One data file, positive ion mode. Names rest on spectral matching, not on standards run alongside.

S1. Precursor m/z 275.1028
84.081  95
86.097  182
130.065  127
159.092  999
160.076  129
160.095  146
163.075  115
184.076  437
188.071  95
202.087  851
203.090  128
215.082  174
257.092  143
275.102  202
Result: Formula C14H14N2O4 ([M+H]+), rings plus double bonds: 9. No structure assigned. Retention time: 2.5 min.
Peaks: 275.102 precursor; 257.092 C14H13N2O3+ (loss of H2O); 215.082 C12H11N2O2+ (loss of C2H4O2); 202.087 C12H12NO2+ (loss of C2H3NO2); 188.071 C11H10NO2+ (loss of C3H5NO2); 184.076 C12H10NO+ (loss of C2H5NO3); 163.075 C10H11O2+; 160.076 C10H10NO+; 159.092 C10H11N2+; 130.065 C9H8N+; 84.081 C5H10N+

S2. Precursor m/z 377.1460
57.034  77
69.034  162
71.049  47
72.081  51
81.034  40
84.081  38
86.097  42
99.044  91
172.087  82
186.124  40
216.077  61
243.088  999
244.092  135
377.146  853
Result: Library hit: Riboflavin; C17H20N4O6; [M+H]+; Cc1cc2nc3c(O)nc(=O)nc-3n(CC(O)C(O)C(O)CO)c2cc1C. Retention time: 2.4 min.
Peaks: 377.146 precursor; 243.088 C12H11N4O2+ from *n1c2nc(=O)nc(O)c-2nc2cc(C)c(C)cc21; 216.077 C11H10N3O2+; 172.087 C10H10N3+; 99.044 C5H7O2+; 81.034 C5H5O+; 71.049 C4H7O+; 69.034 C4H5O+; 57.034 C3H5O+

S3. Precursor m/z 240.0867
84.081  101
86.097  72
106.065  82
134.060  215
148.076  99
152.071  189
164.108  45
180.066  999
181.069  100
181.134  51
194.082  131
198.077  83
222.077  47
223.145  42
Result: C11H14NO5+; most likely C11H13NO5 as [M+H]+. No structure assigned. Confidence 0.95. Retention time: 2.4 min.
Peaks: 222.077 C11H12NO4+ (loss of H2O); 198.077 C9H12NO4+ (loss of C2H2O); 194.082 C10H12NO3+ (loss of CH2O2); 180.066 C9H10NO3+ (loss of C2H4O2); 152.071 C8H10NO2+ (loss of C3H4O3); 148.076 C9H10NO+ (loss of C2H4O4); 134.060 C8H8NO+; 106.065 C7H8N+; 84.081 C5H10N+
Possible structures for C11H13NO5 [M+H]+ (probability): 3-[5-acetyl-4-(carboxymethyl)-1H-pyrrol-3-yl]propanoic acid, CC(=O)c1[nH]cc(CCC(=O)O)c1CC(=O)O 10%; not listed 90%

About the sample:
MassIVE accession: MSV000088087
